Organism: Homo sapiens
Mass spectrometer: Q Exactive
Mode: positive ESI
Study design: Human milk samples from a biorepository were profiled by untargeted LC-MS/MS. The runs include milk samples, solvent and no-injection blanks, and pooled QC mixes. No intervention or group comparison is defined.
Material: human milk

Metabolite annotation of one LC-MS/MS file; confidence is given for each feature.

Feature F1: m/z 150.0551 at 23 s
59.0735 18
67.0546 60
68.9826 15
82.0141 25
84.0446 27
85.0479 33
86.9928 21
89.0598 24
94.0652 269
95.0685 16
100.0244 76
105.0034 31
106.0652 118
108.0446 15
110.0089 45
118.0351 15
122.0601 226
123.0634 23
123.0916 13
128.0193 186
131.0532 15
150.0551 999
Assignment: Ion formula C8H8NO2+; adduct and structure open.
Structure candidates for C8H9NO3 [M+H-H2O]+, most likely first: 0.22 Pyridoxal, Cc1ncc(CO)c(C=O)c1O; 0.78 not listed
Peak assignments: 150.0551 = C8H8NO2+ (precursor); 122.0601 = C7H8NO+ loss of CO; 108.0446 = C6H6NO+ loss of C2H2O; 106.0652 = C7H8N+ loss of CO2; 94.0652 = C6H8N+ loss of C2O2; 84.0446 = C4H6NO+ loss of C4H2O; 67.0546 = C5H7+ loss of C3HNO2

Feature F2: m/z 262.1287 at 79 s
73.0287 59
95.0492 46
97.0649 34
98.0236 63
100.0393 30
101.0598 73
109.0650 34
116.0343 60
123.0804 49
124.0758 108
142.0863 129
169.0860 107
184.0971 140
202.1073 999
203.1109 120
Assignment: Likely formula C11H19NO6 ([M+H]+, ion C11H20NO6+). Class: Carboxylic acids and derivatives.
Structure candidates for C11H19NO6 [M+H]+, most likely first: 0.12 CC(=O)OCC(C)(C)C(O)C(=O)NCCC(=O)O (in silico); 0.05 CC(=O)OC(=O)CCNC(=O)C(O)C(C)(C)CO; 0.83 not listed
Peak assignments: 202.1073 = C9H16NO4+ loss of C2H4O2; 184.0971 = C9H14NO3+ loss of C2H6O3; 169.0860 = C9H13O3+ loss of C2H7NO3; 142.0863 = C7H12NO2+ loss of C4H8O4; 124.0758 = C7H10NO+ loss of C4H10O5; 123.0804 = C8H11O+ loss of C3H9NO5; 116.0343 = C4H6NO3+ loss of C7H14O3; 101.0598 = C5H9O2+ loss of C6H11NO4; 98.0236 = C4H4NO2+ loss of C7H16O4; 95.0492 = C6H7O+ loss of C5H13NO5; 73.0287 = C3H5O2+ loss of C8H15NO4

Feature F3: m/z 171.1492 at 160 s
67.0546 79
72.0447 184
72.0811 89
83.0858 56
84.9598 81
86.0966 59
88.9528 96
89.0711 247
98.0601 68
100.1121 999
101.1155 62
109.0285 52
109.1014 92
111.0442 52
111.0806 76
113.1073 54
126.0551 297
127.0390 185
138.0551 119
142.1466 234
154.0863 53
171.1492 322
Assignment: Likely formula C9H18N2O ([M+H]+, ion C9H19N2O+).
Peak assignments: 171.1492 = C9H19N2O+ (precursor); 113.1073 = C6H13N2+ loss of C3H6O; 111.0806 = C7H11O+ loss of C2H8N2; 109.1014 = C8H13+ loss of CH6N2O; 100.1121 = C6H14N+ loss of C3H5NO; 98.0601 = C5H8NO+ loss of C4H11N; 89.0711 = C3H9N2O+ loss of C6H10; 86.0966 = C5H12N+ loss of C4H7NO; 83.0858 = C6H11+ loss of C3H8N2O; 72.0811 = C4H10N+ loss of C5H9NO; 72.0447 = C3H6NO+ loss of C6H13N; 67.0546 = C5H7+ loss of C4H12N2O

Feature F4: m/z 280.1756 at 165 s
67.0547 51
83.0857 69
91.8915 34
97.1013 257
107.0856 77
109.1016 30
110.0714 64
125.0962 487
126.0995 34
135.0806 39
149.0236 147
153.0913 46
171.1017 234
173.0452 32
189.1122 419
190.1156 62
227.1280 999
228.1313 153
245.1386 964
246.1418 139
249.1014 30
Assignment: Likely formula C12H22O6 ([M+NH4]+, ion C12H26NO6+).
Peak assignments: 245.1386 = C12H21O5+ loss of H2O + NH3; 227.1280 = C12H19O4+ loss of 2 H2O + NH3; 189.1122 = C9H17O4+ loss of C3H9NO2; 171.1017 = C9H15O3+ loss of C3H11NO3; 153.0913 = C9H13O2+ loss of C3H13NO4; 125.0962 = C8H13O+ loss of C4H13NO5; 107.0856 = C8H11+ loss of C4H15NO6; 97.1013 = C7H13+ loss of C5H13NO6; 83.0857 = C6H11+ loss of C6H15NO6; 67.0547 = C5H7+

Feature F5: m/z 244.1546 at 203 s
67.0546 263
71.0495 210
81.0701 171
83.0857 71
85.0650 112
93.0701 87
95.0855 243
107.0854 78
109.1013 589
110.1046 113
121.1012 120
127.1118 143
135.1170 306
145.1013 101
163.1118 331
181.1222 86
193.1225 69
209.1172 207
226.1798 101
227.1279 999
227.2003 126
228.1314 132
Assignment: Ion formula C12H22NO4+; adduct and structure open.
Peak assignments: 227.1279 = C12H19O4+ loss of NH3; 209.1172 = C12H17O3+ loss of H2O + NH3; 181.1222 = C11H17O2+ loss of CH5NO2; 163.1118 = C11H15O+ loss of CH7NO3; 145.1013 = C11H13+ loss of CH9NO4; 135.1170 = C10H15+ loss of C2H7NO4; 127.1118 = C8H15O+ loss of C4H7NO3; 121.1012 = C9H13+ loss of C3H9NO4; 109.1013 = C8H13+ loss of C4H9NO4; 107.0854 = C8H11+ loss of C4H11NO4; 95.0855 = C7H11+ loss of C5H11NO4; 93.0701 = C7H9+ loss of C5H13NO4; 85.0650 = C5H9O+ loss of C7H13NO3; 83.0857 = C6H11+ loss of C6H11NO4; 81.0701 = C6H9+ loss of C6H13NO4; 71.0495 = C4H7O+ loss of C8H15NO3; 67.0546 = C5H7+ loss of C7H15NO4

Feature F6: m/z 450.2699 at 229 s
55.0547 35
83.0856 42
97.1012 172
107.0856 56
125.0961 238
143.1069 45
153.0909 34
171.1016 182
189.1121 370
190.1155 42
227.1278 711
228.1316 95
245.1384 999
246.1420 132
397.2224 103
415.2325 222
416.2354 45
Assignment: Best ion formula, uncertain: C21H40NO9+.
Peak assignments: 415.2325 = C21H35O8+ loss of H2O + NH3; 397.2224 = C21H33O7+ loss of 2 H2O + NH3; 245.1384 = C12H21O5+; 227.1278 = C12H19O4+; 189.1121 = C9H17O4+; 171.1016 = C9H15O3+; 143.1069 = C8H15O2+; 125.0961 = C8H13O+; 107.0856 = C8H11+; 97.1012 = C7H13+; 83.0856 = C6H11+

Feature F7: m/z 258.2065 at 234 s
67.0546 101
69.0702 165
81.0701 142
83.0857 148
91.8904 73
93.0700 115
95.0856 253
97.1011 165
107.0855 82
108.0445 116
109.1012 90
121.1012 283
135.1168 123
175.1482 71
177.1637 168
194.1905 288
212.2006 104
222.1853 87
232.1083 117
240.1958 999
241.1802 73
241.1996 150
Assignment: Likely formula C14H27NO3 ([M+H]+, ion C14H28NO3+). Class: Fatty Acyls.
Structure candidates for C14H27NO3 [M+H]+, most likely first: 0.16 14-amino-14-oxotetradecanoic acid, NC(=O)CCCCCCCCCCCCC(=O)O (in silico); 0.84 not listed
Peak assignments: 241.1802 = C14H25O3+ loss of NH3; 240.1958 = C14H26NO2+ loss of H2O; 222.1853 = C14H24NO+ loss of 2 H2O; 212.2006 = C13H26NO+ loss of CH2O2; 194.1905 = C13H24N+ loss of CH2O2 + H2O; 177.1637 = C13H21+ loss of CH7NO3; 175.1482 = C13H19+ loss of CH9NO3; 135.1168 = C10H15+ loss of C4H13NO3; 121.1012 = C9H13+ loss of C5H15NO3; 109.1012 = C8H13+ loss of C6H15NO3; 108.0445 = C6H6NO+ loss of C8H22O2; 107.0855 = C8H11+ loss of C6H17NO3; 97.1011 = C7H13+ loss of C7H15NO3; 95.0856 = C7H11+ loss of C7H17NO3; 93.0700 = C7H9+ loss of C7H19NO3; 83.0857 = C6H11+ loss of C8H17NO3; 81.0701 = C6H9+ loss of C8H19NO3; 69.0702 = C5H9+ loss of C9H19NO3; 67.0546 = C5H7+ loss of C9H21NO3

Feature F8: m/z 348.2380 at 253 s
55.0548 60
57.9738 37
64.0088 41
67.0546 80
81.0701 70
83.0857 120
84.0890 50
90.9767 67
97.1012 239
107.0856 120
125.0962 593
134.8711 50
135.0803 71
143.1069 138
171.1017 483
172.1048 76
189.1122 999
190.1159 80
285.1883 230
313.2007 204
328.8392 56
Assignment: Likely formula C17H30O6 ([M+NH4]+, ion C17H34NO6+). Class: Fatty Acyls.
Peak assignments: 313.2007 = C17H29O5+ loss of H2O + NH3; 189.1122 = C9H17O4+ loss of C8H17NO2; 171.1017 = C9H15O3+ loss of C8H19NO3; 143.1069 = C8H15O2+; 135.0803 = C9H11O+; 125.0962 = C8H13O+; 107.0856 = C8H11+; 97.1012 = C7H13+; 83.0857 = C6H11+; 81.0701 = C6H9+; 67.0546 = C5H7+; 55.0548 = C4H7+

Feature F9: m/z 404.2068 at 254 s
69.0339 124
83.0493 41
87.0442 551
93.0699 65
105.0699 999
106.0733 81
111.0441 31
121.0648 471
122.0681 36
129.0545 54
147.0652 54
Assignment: Likely formula C22H26O6 ([M+NH4]+, ion C22H30NO6+).
Structure candidates for C22H26O6 [M+NH4]+, most likely first: 0.47 Cc1ccc(C2OC3COC(c4ccc(C)cc4)OC3C(C(O)CO)O2)cc1; 0.09 Cc1ccc(C2OCC(C(O)C(O)C3COC(c4ccc(C)cc4)O3)O2)cc1; 0.04 Cc1ccccc1C1OC2COC(c3ccccc3C)OC2C(C(O)CO)O1; 0.03 Cc1ccc(C2OCC(C3OC(c4ccc(C)cc4)OC3C(O)CO)O2)cc1; 0.37 not listed
Peak assignments: 147.0652 = C6H11O4+; 129.0545 = C6H9O3+; 121.0648 = C8H9O+; 105.0699 = C8H9+; 93.0699 = C7H9+; 87.0442 = C4H7O2+; 83.0493 = C5H7O+; 69.0339 = C4H5O+

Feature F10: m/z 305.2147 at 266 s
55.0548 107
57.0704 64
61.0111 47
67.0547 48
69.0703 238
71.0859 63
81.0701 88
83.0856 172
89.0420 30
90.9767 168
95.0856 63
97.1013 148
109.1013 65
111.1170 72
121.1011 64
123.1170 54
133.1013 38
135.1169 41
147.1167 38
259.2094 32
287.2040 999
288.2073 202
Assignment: Likely formula C16H32O3S ([M+H]+, ion C16H33O3S+).
Peak assignments: 287.2040 = C16H31O2S+ loss of H2O; 135.1169 = C10H15+ loss of C6H18O3S; 123.1170 = C9H15+ loss of C7H18O3S; 121.1011 = C9H13+ loss of C7H20O3S; 111.1170 = C8H15+ loss of C8H18O3S; 109.1013 = C8H13+ loss of C8H20O3S; 97.1013 = C7H13+; 95.0856 = C7H11+; 83.0856 = C6H11+; 81.0701 = C6H9+; 71.0859 = C5H11+; 69.0703 = C5H9+; 67.0547 = C5H7+; 61.0111 = C2H5S+; 57.0704 = C4H9+; 55.0548 = C4H7+

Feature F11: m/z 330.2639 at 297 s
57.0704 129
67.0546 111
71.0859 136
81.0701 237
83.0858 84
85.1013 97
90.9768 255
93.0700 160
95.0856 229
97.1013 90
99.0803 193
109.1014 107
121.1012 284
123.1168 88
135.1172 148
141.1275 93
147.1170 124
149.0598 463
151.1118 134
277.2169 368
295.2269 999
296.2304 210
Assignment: Likely formula C18H32O4 ([M+NH4]+, ion C18H36NO4+).
Peak assignments: 295.2269 = C18H31O3+ loss of H2O + NH3; 277.2169 = C18H29O2+ loss of 2 H2O + NH3; 151.1118 = C10H15O+ loss of C8H21NO3; 149.0598 = C9H9O2+ loss of C9H27NO2; 147.1170 = C11H15+ loss of C7H21NO4; 141.1275 = C9H17O+ loss of C9H19NO3; 135.1172 = C10H15+ loss of C8H21NO4; 123.1168 = C9H15+; 121.1012 = C9H13+; 109.1014 = C8H13+; 99.0803 = C6H11O+; 97.1013 = C7H13+; 95.0856 = C7H11+; 93.0700 = C7H9+; 85.1013 = C6H13+; 83.0858 = C6H11+; 81.0701 = C6H9+; 71.0859 = C5H11+; 67.0546 = C5H7+; 57.0704 = C4H9+

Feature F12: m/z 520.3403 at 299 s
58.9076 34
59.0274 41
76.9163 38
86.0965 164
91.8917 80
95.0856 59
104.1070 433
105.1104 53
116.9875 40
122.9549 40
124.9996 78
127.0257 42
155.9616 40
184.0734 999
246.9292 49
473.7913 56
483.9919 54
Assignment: [M+H]+ of LPC 18:2, C26H50NO7P (rule-based lipid annotation).
Peak assignments: 184.0734 = C5H15NO4P+; 124.9996 = C2H6O4P+; 104.1070 = C5H14NO+; 95.0856 = C7H11+; 86.0965 = C5H12N+

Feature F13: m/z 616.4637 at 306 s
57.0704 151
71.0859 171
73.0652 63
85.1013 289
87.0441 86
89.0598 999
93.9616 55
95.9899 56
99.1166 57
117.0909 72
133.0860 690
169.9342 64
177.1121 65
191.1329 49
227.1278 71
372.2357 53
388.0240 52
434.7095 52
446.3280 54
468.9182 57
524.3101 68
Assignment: Likely formula C30H62O11 ([M+NH4]+, ion C30H66NO11+). Class: Organooxygen compounds.
Structure candidates for C30H62O11 [M+NH4]+, most likely first: 0.46 CCCCCCCCCCOCCOCCOCCOCCOCCOCCOCCOCCOCCOCCO; 0.54 not listed
Peak assignments: 227.1278 = C12H19O4+; 177.1121 = C8H17O4+; 133.0860 = C6H13O3+; 117.0909 = C6H13O2+; 99.1166 = C7H15+; 89.0598 = C4H9O2+; 87.0441 = C4H7O2+; 85.1013 = C6H13+; 73.0652 = C4H9O+; 71.0859 = C5H11+; 57.0704 = C4H9+

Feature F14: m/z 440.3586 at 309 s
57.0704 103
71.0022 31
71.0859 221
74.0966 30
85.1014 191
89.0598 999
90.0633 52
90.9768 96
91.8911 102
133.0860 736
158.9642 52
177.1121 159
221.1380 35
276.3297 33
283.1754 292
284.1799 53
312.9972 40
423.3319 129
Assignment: Likely formula C22H46O7 ([M+NH4]+, ion C22H50NO7+). Class: Organooxygen compounds.
Structure candidates for C22H46O7 [M+NH4]+, most likely first: 0.45 CCCCCCCCCCOCCOCCOCCOCCOCCOCCO; 0.06 CC(C)CCCCCCCOCCOCCOCCOCCOCCOCCO; 0.49 not listed
Peak assignments: 423.3319 = C22H47O7+ loss of NH3; 283.1754 = C12H27O7+ loss of C10H23N; 177.1121 = C8H17O4+; 133.0860 = C6H13O3+; 89.0598 = C4H9O2+; 85.1014 = C6H13+; 71.0859 = C5H11+; 57.0704 = C4H9+

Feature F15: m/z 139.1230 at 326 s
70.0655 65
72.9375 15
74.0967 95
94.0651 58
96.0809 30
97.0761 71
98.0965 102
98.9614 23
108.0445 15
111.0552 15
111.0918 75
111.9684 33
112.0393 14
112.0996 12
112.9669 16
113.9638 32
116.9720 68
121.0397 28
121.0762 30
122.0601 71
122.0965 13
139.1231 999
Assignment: Ion formula C8H15N2+; adduct and structure open.
Peak assignments: 139.1231 = C8H15N2+ (precursor); 122.0965 = C8H12N+ loss of NH3; 111.0918 = C6H11N2+ loss of C2H4; 98.0965 = C6H12N+ loss of C2H3N; 97.0761 = C5H9N2+ loss of C3H6; 96.0809 = C6H10N+ loss of C2H5N; 94.0651 = C6H8N+ loss of C2H7N; 74.0967 = C4H12N+ loss of C4H3N; 70.0655 = C4H8N+ loss of C4H7N

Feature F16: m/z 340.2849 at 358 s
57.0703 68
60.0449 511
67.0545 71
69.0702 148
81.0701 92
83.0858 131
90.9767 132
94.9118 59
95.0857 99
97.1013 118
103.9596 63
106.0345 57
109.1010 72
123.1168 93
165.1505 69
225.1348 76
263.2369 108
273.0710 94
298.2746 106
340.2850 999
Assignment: Ion formula C20H38NO3+; adduct and structure open.
Peak assignments: 340.2850 = C20H38NO3+ (precursor); 298.2746 = C18H36NO2+ loss of C2H2O; 263.2369 = C18H31O+ loss of C2H7NO2; 123.1168 = C9H15+; 109.1010 = C8H13+; 97.1013 = C7H13+; 95.0857 = C7H11+; 83.0858 = C6H11+; 81.0701 = C6H9+; 69.0702 = C5H9+; 67.0545 = C5H7+; 60.0449 = C2H6NO+; 57.0703 = C4H9+

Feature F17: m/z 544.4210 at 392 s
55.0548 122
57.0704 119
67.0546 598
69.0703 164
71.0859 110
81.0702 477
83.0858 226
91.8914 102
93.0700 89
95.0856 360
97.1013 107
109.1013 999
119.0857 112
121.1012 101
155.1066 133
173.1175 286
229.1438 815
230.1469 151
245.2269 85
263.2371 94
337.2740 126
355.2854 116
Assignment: Likely formula C30H54O7 ([M+NH4]+, ion C30H58NO7+).
Peak assignments: 355.2854 = C21H39O4+ loss of C9H19NO3; 337.2740 = C21H37O3+; 263.2371 = C18H31O+; 245.2269 = C18H29+; 229.1438 = C12H21O4+; 173.1175 = C9H17O3+; 155.1066 = C9H15O2+; 121.1012 = C9H13+; 119.0857 = C9H11+; 109.1013 = C8H13+; 97.1013 = C7H13+; 95.0856 = C7H11+; 93.0700 = C7H9+; 83.0858 = C6H11+; 81.0702 = C6H9+; 71.0859 = C5H11+; 69.0703 = C5H9+; 67.0546 = C5H7+; 57.0704 = C4H9+; 55.0548 = C4H7+

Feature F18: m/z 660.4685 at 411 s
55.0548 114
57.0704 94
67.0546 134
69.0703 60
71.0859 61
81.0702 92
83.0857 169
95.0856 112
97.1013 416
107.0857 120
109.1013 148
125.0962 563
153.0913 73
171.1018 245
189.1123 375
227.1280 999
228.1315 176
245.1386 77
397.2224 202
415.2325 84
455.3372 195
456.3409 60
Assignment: Likely formula C35H62O10 ([M+NH4]+, ion C35H66NO10+).
Peak assignments: 455.3372 = C26H47O6+; 415.2325 = C21H35O8+; 245.1386 = C12H21O5+; 227.1280 = C12H19O4+; 189.1123 = C9H17O4+; 171.1018 = C9H15O3+; 153.0913 = C9H13O2+; 125.0962 = C8H13O+; 109.1013 = C8H13+; 107.0857 = C8H11+; 97.1013 = C7H13+; 95.0856 = C7H11+; 83.0857 = C6H11+; 81.0702 = C6H9+; 71.0859 = C5H11+; 69.0703 = C5H9+; 67.0546 = C5H7+; 57.0704 = C4H9+; 55.0548 = C4H7+

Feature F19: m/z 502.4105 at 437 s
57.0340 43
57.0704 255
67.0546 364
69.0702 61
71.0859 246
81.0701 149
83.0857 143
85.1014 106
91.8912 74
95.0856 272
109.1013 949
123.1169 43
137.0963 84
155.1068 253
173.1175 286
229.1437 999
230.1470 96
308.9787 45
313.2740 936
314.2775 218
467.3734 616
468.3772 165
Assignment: Best ion formula, uncertain: C28H56NO6+.
Peak assignments: 467.3734 = C28H51O5+ loss of H2O + NH3; 313.2740 = C19H37O3+ loss of C9H19NO3; 229.1437 = C12H21O4+; 173.1175 = C9H17O3+; 155.1068 = C9H15O2+; 137.0963 = C9H13O+; 123.1169 = C9H15+; 109.1013 = C8H13+; 95.0856 = C7H11+; 85.1014 = C6H13+; 83.0857 = C6H11+; 81.0701 = C6H9+; 71.0859 = C5H11+; 69.0702 = C5H9+; 67.0546 = C5H7+; 57.0704 = C4H9+; 57.0340 = C3H5O+

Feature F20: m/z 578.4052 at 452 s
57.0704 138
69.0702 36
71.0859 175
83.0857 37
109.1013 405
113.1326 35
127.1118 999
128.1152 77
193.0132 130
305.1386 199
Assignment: Likely formula C33H52O7 ([M+NH4]+, ion C33H56NO7+).
Peak assignments: 305.1386 = C17H21O5+; 193.0132 = C9H5O5+; 127.1118 = C8H15O+; 109.1013 = C8H13+; 71.0859 = C5H11+; 57.0704 = C4H9+

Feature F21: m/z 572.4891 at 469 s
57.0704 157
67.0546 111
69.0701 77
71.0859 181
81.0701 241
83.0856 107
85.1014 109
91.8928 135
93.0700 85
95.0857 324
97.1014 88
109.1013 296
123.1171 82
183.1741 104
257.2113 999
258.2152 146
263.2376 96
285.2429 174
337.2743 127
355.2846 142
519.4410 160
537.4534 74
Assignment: Likely formula C33H62O6 ([M+NH4]+, ion C33H66NO6+).
Peak assignments: 519.4410 = C33H59O4+ loss of 2 H2O + NH3; 355.2846 = C21H39O4+; 285.2429 = C17H33O3+; 263.2376 = C18H31O+; 257.2113 = C15H29O3+; 183.1741 = C12H23O+; 123.1171 = C9H15+; 109.1013 = C8H13+; 97.1014 = C7H13+; 95.0857 = C7H11+; 93.0700 = C7H9+; 85.1014 = C6H13+; 83.0856 = C6H11+; 81.0701 = C6H9+; 71.0859 = C5H11+; 69.0701 = C5H9+; 67.0546 = C5H7+; 57.0704 = C4H9+

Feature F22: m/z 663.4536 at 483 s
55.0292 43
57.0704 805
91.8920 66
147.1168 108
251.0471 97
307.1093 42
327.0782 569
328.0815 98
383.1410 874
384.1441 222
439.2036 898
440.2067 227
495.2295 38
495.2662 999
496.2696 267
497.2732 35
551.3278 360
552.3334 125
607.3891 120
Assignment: Ion formula C42H64O4P+; adduct and structure open. Class: Organic phosphoric acids and derivatives.
Peak assignments: 551.3278 = C34H48O4P+ loss of C8H16; 495.2662 = C30H40O4P+ loss of C12H24; 439.2036 = C26H32O4P+; 383.1410 = C22H24O4P+; 327.0782 = C18H16O4P+; 307.1093 = C16H20O4P+; 251.0471 = C12H12O4P+; 147.1168 = C11H15+; 57.0704 = C4H9+
